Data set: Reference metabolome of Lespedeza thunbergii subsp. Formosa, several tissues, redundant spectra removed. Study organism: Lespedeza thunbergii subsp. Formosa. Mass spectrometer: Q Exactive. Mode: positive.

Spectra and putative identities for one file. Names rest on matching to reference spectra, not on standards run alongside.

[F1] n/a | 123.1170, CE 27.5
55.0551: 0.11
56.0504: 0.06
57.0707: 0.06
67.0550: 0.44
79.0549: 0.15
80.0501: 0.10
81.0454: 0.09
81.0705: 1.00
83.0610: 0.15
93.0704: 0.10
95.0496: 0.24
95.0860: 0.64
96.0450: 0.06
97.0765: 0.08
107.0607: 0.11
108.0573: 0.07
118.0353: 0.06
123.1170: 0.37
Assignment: The ion is C9H15+.
Peak assignments: 55.0551 C4H7+ (loss of C5H8); 57.0707 C4H9+ (loss of C5H6); 67.0550 C5H7+ (loss of C4H8); 79.0549 C6H7+ (loss of C3H8); 81.0705 C6H9+ (loss of C3H6); 93.0704 C7H9+ (loss of C2H6); 95.0860 C7H11+ (loss of C2H4); 123.1170 C9H15+ precursor

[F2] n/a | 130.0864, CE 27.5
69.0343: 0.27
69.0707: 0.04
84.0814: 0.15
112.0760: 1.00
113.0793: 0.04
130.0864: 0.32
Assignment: Ion C6H12NO2+, likely [M+H]+ of C6H11NO2; structure open.
Chance of each structure for C6H11NO2 [M+H]+: 1-(2-Hydroxyethyl)pyrrolidin-2-one, O=C1CCCN1CCO, p=50%; other, p=50%
Peak assignments: 69.0343 C4H5O+ (loss of C2H7NO); 84.0814 C5H10N+ (loss of CH2O2); 112.0760 C6H10NO+ (loss of H2O); 130.0864 C6H12NO2+ precursor

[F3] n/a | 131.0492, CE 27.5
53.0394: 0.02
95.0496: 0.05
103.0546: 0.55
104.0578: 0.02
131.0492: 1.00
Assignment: The ion is C9H7O+.
Peak assignments: 103.0546 C8H7+ (loss of CO); 131.0492 C9H7O+ precursor

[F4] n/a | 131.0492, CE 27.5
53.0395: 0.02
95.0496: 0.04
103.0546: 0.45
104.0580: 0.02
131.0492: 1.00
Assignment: The ion is C9H7O+.
Peak assignments: 103.0546 C8H7+ (loss of CO); 131.0492 C9H7O+ precursor

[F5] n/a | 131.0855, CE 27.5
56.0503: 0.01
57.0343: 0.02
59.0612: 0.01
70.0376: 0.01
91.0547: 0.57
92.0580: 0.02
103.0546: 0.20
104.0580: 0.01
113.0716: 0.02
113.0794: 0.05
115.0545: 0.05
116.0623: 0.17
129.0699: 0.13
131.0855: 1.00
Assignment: The ion is C10H11+.
Peak assignments: 91.0547 C7H7+ (loss of C3H4); 103.0546 C8H7+ (loss of C2H4); 115.0545 C9H7+ (loss of CH4); 116.0623 C9H8+•; 131.0855 C10H11+ precursor

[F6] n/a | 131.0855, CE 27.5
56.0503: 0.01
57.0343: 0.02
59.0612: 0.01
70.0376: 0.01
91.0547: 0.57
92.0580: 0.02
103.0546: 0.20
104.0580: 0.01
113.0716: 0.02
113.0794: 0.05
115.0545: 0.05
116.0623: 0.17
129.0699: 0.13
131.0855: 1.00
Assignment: The ion is C10H11+.
Peak assignments: 91.0547 C7H7+ (loss of C3H4); 103.0546 C8H7+ (loss of C2H4); 115.0545 C9H7+ (loss of CH4); 116.0623 C9H8+•; 131.0855 C10H11+ precursor

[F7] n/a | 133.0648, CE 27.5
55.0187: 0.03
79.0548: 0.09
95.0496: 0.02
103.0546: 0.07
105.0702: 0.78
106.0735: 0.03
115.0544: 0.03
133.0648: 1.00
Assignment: The ion is C9H9O+.
Peak assignments: 79.0548 C6H7+ (loss of C3H2O); 103.0546 C8H7+ (loss of CH2O); 105.0702 C8H9+ (loss of CO); 133.0648 C9H9O+ precursor

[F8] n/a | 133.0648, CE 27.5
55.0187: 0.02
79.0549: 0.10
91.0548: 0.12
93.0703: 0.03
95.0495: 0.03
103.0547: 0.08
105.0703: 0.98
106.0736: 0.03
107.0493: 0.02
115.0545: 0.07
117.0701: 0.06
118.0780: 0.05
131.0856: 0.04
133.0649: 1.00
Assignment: The ion is C9H9O+.
Peak assignments: 79.0549 C6H7+ (loss of C3H2O); 91.0548 C7H7+ (loss of C2H2O); 103.0547 C8H7+ (loss of CH2O); 105.0703 C8H9+ (loss of CO); 115.0545 C9H7+ (loss of H2O); 133.0649 C9H9O+ precursor

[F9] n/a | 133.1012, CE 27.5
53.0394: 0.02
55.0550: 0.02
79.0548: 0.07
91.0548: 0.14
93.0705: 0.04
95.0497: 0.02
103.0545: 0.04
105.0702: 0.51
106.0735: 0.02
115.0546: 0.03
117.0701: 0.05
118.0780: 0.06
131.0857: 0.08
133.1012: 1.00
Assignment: The ion is C10H13+. Likely class: Benzene and substituted derivatives.
Peak assignments: 53.0394 C4H5+ (loss of C6H8); 79.0548 C6H7+ (loss of C4H6); 91.0548 C7H7+ (loss of C3H6); 93.0705 C7H9+ (loss of C3H4); 103.0545 C8H7+ (loss of C2H6); 105.0702 C8H9+ (loss of C2H4); 117.0701 C9H9+ (loss of CH4); 118.0780 C9H10+•; 133.1012 C10H13+ precursor

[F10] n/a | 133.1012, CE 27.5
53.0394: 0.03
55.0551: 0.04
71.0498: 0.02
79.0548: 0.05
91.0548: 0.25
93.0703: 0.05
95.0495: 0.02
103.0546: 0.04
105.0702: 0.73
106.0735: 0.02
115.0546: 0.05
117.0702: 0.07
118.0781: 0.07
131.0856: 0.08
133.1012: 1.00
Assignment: The ion is C10H13+.
Peak assignments: 53.0394 C4H5+ (loss of C6H8); 55.0551 C4H7+ (loss of C6H6); 79.0548 C6H7+ (loss of C4H6); 91.0548 C7H7+ (loss of C3H6); 93.0703 C7H9+ (loss of C3H4); 103.0546 C8H7+ (loss of C2H6); 105.0702 C8H9+ (loss of C2H4); 117.0702 C9H9+ (loss of CH4); 133.1012 C10H13+ precursor

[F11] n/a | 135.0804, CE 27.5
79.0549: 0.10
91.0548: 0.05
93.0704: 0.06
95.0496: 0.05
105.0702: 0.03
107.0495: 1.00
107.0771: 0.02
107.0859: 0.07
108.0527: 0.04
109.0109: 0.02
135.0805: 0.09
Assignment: The ion is C9H11O+.
Peak assignments: 79.0549 C6H7+ (loss of C3H4O); 91.0548 C7H7+ (loss of C2H4O); 93.0704 C7H9+ (loss of C2H2O); 95.0496 C6H7O+ (loss of C3H4); 107.0495 C7H7O+ (loss of C2H4); 107.0859 C8H11+ (loss of CO); 135.0805 C9H11O+ precursor

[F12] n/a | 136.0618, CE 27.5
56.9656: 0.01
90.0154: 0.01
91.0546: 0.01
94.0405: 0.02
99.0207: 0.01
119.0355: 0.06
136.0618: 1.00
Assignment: The ion is C5H6N5+.
Peak assignments: 94.0405 C4H4N3+ (loss of CH2N2); 119.0355 C5H3N4+ (loss of NH3); 136.0618 C5H6N5+ precursor

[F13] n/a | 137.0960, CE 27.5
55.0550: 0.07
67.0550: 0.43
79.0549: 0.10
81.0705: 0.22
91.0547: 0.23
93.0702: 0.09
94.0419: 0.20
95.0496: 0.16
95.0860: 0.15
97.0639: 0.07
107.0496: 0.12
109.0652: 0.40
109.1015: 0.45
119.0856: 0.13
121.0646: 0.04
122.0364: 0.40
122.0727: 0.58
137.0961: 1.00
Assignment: Ion C9H13O+, likely [M+H]+ of C9H12O; structure open.
Chance of each structure for C9H12O [M+H]+: Mesitol, Cc1cc(C)c(O)c(C)c1, p=40%; 2,4,4-trimethylcyclohexa-2,5-dien-1-one, CC1=CC(C)(C)C=CC1=O, p=20%; 2,3,6-Trimethylphenol, Cc1ccc(C)c(O)c1C, p=6%; 3,4,5-trimethylphenol, Cc1cc(O)cc(C)c1C, p=5%; 2,3,5-trimethylphenol, Cc1cc(C)c(C)c(O)c1, p=4%; other, p=25%
Peak assignments: 55.0550 C4H7+ (loss of C5H6O); 67.0550 C5H7+ (loss of C4H6O); 79.0549 C6H7+ (loss of C3H6O); 81.0705 C6H9+ (loss of C3H4O); 91.0547 C7H7+ (loss of C2H6O); 93.0702 C7H9+ (loss of C2H4O); 94.0419 C6H6O+•; 95.0496 C6H7O+ (loss of C3H6); 95.0860 C7H11+ (loss of C2H2O); 107.0496 C7H7O+ (loss of C2H6); 109.0652 C7H9O+ (loss of C2H4); 109.1015 C8H13+ (loss of CO); 119.0856 C9H11+ (loss of H2O); 121.0646 C8H9O+ (loss of CH4); 122.0727 C8H10O+•; 137.0961 C9H13O+ precursor

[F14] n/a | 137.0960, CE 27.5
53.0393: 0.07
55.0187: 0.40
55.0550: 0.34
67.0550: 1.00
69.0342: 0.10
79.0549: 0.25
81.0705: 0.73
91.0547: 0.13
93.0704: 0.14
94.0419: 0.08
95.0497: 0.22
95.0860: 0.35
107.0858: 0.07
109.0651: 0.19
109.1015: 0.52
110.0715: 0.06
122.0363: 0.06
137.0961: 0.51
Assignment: The ion is C9H13O+.
Peak assignments: 53.0393 C4H5+ (loss of C5H8O); 55.0187 C3H3O+ (loss of C6H10); 55.0550 C4H7+ (loss of C5H6O); 67.0550 C5H7+ (loss of C4H6O); 69.0342 C4H5O+ (loss of C5H8); 79.0549 C6H7+ (loss of C3H6O); 81.0705 C6H9+ (loss of C3H4O); 91.0547 C7H7+ (loss of C2H6O); 93.0704 C7H9+ (loss of C2H4O); 95.0497 C6H7O+ (loss of C3H6); 95.0860 C7H11+ (loss of C2H2O); 107.0858 C8H11+ (loss of CH2O); 109.0651 C7H9O+ (loss of C2H4); 109.1015 C8H13+ (loss of CO); 137.0961 C9H13O+ precursor

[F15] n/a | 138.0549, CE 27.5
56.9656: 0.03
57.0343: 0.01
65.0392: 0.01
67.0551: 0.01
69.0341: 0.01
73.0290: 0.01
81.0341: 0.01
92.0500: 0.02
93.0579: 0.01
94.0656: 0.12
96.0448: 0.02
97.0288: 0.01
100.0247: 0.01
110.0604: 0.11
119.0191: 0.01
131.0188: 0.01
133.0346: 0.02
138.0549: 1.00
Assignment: The ion is C7H8NO2+. Likely class: Pyridines and derivatives.
Peak assignments: 57.0343 C3H5O+ (loss of C4H3NO); 65.0392 C5H5+ (loss of C2H3NO2); 67.0551 C5H7+ (loss of C2HNO2); 69.0341 C4H5O+ (loss of C3H3NO); 73.0290 C3H5O2+ (loss of C4H3N); 81.0341 C5H5O+ (loss of C2H3NO); 92.0500 C6H6N+ (loss of CH2O2); 94.0656 C6H8N+ (loss of CO2); 96.0448 C5H6NO+ (loss of C2H2O); 97.0288 C5H5O2+ (loss of C2H3N); 110.0604 C6H8NO+ (loss of CO); 138.0549 C7H8NO2+ precursor

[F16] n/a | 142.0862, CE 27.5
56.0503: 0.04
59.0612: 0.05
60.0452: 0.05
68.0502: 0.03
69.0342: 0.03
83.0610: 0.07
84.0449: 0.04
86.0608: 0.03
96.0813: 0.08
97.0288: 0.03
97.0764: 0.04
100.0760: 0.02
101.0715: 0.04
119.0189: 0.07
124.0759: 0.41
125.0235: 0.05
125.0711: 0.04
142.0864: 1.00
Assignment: The ion is C7H12NO2+.
Peak assignments: 56.0503 C3H6N+ (loss of C4H6O2); 60.0452 C2H6NO+ (loss of C5H6O); 68.0502 C4H6N+ (loss of C3H6O2); 69.0342 C4H5O+ (loss of C3H7NO); 84.0449 C4H6NO+ (loss of C3H6O); 86.0608 C4H8NO+ (loss of C3H4O); 96.0813 C6H10N+ (loss of CH2O2); 97.0288 C5H5O2+ (loss of C2H7N); 100.0760 C5H10NO+ (loss of C2H2O); 124.0759 C7H10NO+ (loss of H2O); 142.0864 C7H12NO2+ precursor

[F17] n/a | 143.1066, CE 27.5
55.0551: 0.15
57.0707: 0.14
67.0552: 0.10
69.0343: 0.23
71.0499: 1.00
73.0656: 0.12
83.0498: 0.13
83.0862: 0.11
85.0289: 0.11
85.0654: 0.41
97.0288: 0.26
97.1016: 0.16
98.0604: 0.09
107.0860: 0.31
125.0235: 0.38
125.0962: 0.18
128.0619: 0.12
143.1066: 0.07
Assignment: The ion is C8H15O2+.
Peak assignments: 55.0551 C4H7+ (loss of C4H8O2); 57.0707 C4H9+ (loss of C4H6O2); 67.0552 C5H7+ (loss of C3H8O2); 69.0343 C4H5O+ (loss of C4H10O); 71.0499 C4H7O+ (loss of C4H8O); 73.0656 C4H9O+ (loss of C4H6O); 83.0498 C5H7O+ (loss of C3H8O); 83.0862 C6H11+ (loss of C2H4O2); 85.0289 C4H5O2+ (loss of C4H10); 85.0654 C5H9O+ (loss of C3H6O); 97.1016 C7H13+ (loss of CH2O2); 107.0860 C8H11+ (loss of 2 H2O); 125.0962 C8H13O+ (loss of H2O); 143.1066 C8H15O2+ precursor

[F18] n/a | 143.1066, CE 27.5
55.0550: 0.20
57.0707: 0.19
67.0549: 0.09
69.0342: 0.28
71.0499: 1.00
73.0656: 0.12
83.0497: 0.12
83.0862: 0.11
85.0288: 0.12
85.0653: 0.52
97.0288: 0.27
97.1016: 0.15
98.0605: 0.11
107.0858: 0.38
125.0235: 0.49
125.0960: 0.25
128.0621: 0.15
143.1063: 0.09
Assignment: The ion is C8H15O2+.
Peak assignments: 55.0550 C4H7+ (loss of C4H8O2); 57.0707 C4H9+ (loss of C4H6O2); 67.0549 C5H7+ (loss of C3H8O2); 69.0342 C4H5O+ (loss of C4H10O); 71.0499 C4H7O+ (loss of C4H8O); 73.0656 C4H9O+ (loss of C4H6O); 83.0497 C5H7O+ (loss of C3H8O); 83.0862 C6H11+ (loss of C2H4O2); 85.0288 C4H5O2+ (loss of C4H10); 85.0653 C5H9O+ (loss of C3H6O); 97.1016 C7H13+ (loss of CH2O2); 107.0858 C8H11+ (loss of 2 H2O); 125.0960 C8H13O+ (loss of H2O); 143.1063 C8H15O2+ precursor

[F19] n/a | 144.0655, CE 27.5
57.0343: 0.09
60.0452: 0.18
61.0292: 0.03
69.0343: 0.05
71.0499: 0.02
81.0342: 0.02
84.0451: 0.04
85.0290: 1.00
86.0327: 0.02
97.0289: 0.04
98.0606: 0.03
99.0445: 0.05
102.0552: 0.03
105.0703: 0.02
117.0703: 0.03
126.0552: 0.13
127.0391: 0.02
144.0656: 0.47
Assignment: The ion is C6H10NO3+.
Peak assignments: 57.0343 C3H5O+ (loss of C3H5NO2); 60.0452 C2H6NO+ (loss of C4H4O2); 69.0343 C4H5O+ (loss of C2H5NO2); 85.0290 C4H5O2+ (loss of C2H5NO); 97.0289 C5H5O2+ (loss of CH5NO); 99.0445 C5H7O2+ (loss of CH3NO); 126.0552 C6H8NO2+ (loss of H2O); 144.0656 C6H10NO3+ precursor

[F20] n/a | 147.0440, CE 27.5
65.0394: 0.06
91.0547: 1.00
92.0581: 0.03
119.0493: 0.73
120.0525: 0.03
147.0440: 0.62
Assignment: The ion is C9H7O2+.
Peak assignments: 65.0394 C5H5+ (loss of C4H2O2); 91.0547 C7H7+ (loss of C2O2); 119.0493 C8H7O+ (loss of CO); 147.0440 C9H7O2+ precursor

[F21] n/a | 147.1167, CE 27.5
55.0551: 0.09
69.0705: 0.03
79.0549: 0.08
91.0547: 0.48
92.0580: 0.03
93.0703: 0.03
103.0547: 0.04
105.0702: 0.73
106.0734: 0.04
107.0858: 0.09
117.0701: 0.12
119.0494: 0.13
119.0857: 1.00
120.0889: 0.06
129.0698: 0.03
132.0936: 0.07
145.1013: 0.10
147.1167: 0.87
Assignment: The ion is C11H15+.
Peak assignments: 55.0551 C4H7+ (loss of C7H8); 79.0549 C6H7+ (loss of C5H8); 91.0547 C7H7+ (loss of C4H8); 105.0702 C8H9+ (loss of C3H6); 107.0858 C8H11+ (loss of C3H4); 117.0701 C9H9+ (loss of C2H6); 119.0857 C9H11+ (loss of C2H4); 147.1167 C11H15+ precursor

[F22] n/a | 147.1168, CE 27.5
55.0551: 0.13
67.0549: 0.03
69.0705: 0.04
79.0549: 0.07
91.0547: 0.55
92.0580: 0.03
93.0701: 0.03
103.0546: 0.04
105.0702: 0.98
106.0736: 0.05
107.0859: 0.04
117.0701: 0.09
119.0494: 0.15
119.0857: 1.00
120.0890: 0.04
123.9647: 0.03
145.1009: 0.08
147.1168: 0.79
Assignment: The ion is C11H15+.
Peak assignments: 55.0551 C4H7+ (loss of C7H8); 69.0705 C5H9+ (loss of C6H6); 79.0549 C6H7+ (loss of C5H8); 91.0547 C7H7+ (loss of C4H8); 105.0702 C8H9+ (loss of C3H6); 117.0701 C9H9+ (loss of C2H6); 119.0857 C9H11+ (loss of C2H4); 147.1168 C11H15+ precursor

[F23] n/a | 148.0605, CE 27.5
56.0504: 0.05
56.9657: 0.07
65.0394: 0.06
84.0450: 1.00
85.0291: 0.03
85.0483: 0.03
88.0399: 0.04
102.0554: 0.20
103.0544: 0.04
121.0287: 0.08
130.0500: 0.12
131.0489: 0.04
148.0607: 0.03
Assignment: C5H9NO4, seen as [M+H]+. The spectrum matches glutamic acid, NC(CCC(=O)O)C(=O)O (MSI level 2).
Peak assignments: 56.0504 C3H6N+ (loss of C2H4O4); 84.0450 C4H6NO+ (loss of CH2O2 + H2O); 85.0291 C4H5O2+ (loss of CH5NO2); 102.0554 C4H8NO2+ (loss of CH2O2); 130.0500 C5H8NO3+ (loss of H2O); 148.0607 C5H10NO4+ precursor

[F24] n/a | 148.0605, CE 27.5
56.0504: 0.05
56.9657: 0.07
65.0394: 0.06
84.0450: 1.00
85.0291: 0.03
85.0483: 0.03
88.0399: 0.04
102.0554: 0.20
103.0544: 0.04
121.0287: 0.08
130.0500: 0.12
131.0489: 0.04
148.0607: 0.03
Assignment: glutamic acid, C5H9NO4, [M+H]+, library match (level 2). SMILES NC(CCC(=O)O)C(=O)O.
Peak assignments: 56.0504 C3H6N+ (loss of C2H4O4); 84.0450 C4H6NO+ (loss of CH2O2 + H2O); 85.0291 C4H5O2+ (loss of CH5NO2); 102.0554 C4H8NO2+ (loss of CH2O2); 130.0500 C5H8NO3+ (loss of H2O); 148.0607 C5H10NO4+ precursor

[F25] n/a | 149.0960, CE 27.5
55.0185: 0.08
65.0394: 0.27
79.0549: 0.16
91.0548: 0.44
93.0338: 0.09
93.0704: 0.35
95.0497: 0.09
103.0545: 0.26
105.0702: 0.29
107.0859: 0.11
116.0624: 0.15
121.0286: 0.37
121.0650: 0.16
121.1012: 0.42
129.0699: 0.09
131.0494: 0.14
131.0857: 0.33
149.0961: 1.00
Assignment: The ion is C10H13O+.
Peak assignments: 55.0185 C3H3O+ (loss of C7H10); 65.0394 C5H5+ (loss of C5H8O); 79.0549 C6H7+ (loss of C4H6O); 91.0548 C7H7+ (loss of C3H6O); 93.0338 C6H5O+ (loss of C4H8); 93.0704 C7H9+ (loss of C3H4O); 95.0497 C6H7O+ (loss of C4H6); 103.0545 C8H7+ (loss of C2H6O); 105.0702 C8H9+ (loss of C2H4O); 107.0859 C8H11+ (loss of C2H2O); 116.0624 C9H8+•; 121.0650 C8H9O+ (loss of C2H4); 121.1012 C9H13+ (loss of CO); 131.0857 C10H11+ (loss of H2O); 149.0961 C10H13O+ precursor

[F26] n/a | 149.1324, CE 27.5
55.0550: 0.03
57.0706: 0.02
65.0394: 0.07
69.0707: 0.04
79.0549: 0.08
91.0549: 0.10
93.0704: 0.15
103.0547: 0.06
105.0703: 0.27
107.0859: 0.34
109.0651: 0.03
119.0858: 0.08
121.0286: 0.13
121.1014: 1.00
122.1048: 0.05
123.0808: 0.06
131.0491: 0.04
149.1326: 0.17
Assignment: The ion is C11H17+.
Peak assignments: 65.0394 C5H5+ (loss of C6H12); 69.0707 C5H9+ (loss of C6H8); 79.0549 C6H7+ (loss of C5H10); 91.0549 C7H7+ (loss of C4H10); 93.0704 C7H9+ (loss of C4H8); 105.0703 C8H9+ (loss of C3H8); 107.0859 C8H11+ (loss of C3H6); 119.0858 C9H11+ (loss of C2H6); 121.1014 C9H13+ (loss of C2H4); 149.1326 C11H17+ precursor

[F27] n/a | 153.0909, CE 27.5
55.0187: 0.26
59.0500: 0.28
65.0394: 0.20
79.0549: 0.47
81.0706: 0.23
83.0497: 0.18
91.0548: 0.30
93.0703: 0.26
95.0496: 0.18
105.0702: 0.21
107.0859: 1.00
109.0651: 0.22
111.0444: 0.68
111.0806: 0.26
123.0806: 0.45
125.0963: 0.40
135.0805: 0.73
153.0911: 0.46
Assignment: The ion is C9H13O2+.
Peak assignments: 55.0187 C3H3O+ (loss of C6H10O); 59.0500 C3H7O+ (loss of C6H6O); 65.0394 C5H5+ (loss of C4H8O2); 79.0549 C6H7+ (loss of C3H6O2); 81.0706 C6H9+ (loss of C3H4O2); 83.0497 C5H7O+ (loss of C4H6O); 91.0548 C7H7+ (loss of C2H6O2); 93.0703 C7H9+ (loss of C2H4O2); 95.0496 C6H7O+ (loss of C3H6O); 105.0702 C8H9+ (loss of CH4O2); 107.0859 C8H11+ (loss of CH2O2); 109.0651 C7H9O+ (loss of C2H4O); 111.0444 C6H7O2+ (loss of C3H6); 111.0806 C7H11O+ (loss of C2H2O); 123.0806 C8H11O+ (loss of CH2O); 125.0963 C8H13O+ (loss of CO); 135.0805 C9H11O+ (loss of H2O); 153.0911 C9H13O2+ precursor

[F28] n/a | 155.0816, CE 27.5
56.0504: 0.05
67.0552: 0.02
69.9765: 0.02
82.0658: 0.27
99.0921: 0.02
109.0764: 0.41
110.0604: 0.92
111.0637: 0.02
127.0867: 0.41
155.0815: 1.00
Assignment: The ion is C7H11N2O2+.
Peak assignments: 56.0504 C3H6N+ (loss of C4H5NO2); 82.0658 C5H8N+ (loss of C2H3NO2); 109.0764 C6H9N2+ (loss of CH2O2); 110.0604 C6H8NO+ (loss of CH3NO); 127.0867 C6H11N2O+ (loss of CO); 155.0815 C7H11N2O2+ precursor

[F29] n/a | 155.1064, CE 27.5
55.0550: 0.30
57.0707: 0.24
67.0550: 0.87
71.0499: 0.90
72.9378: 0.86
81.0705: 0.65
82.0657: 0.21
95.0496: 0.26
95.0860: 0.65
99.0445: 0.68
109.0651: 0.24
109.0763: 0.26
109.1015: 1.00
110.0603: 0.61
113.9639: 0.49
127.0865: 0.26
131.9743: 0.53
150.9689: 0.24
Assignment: Ion C9H15O2+, likely [M+H]+ of C9H14O2; structure open.
Peak assignments: 55.0550 C4H7+ (loss of C5H8O2); 57.0707 C4H9+ (loss of C5H6O2); 67.0550 C5H7+ (loss of C4H8O2); 71.0499 C4H7O+ (loss of C5H8O); 81.0705 C6H9+ (loss of C3H6O2); 95.0496 C6H7O+ (loss of C3H8O); 95.0860 C7H11+ (loss of C2H4O2); 99.0445 C5H7O2+ (loss of C4H8); 109.0651 C7H9O+ (loss of C2H6O); 109.1015 C8H13+ (loss of CH2O2)
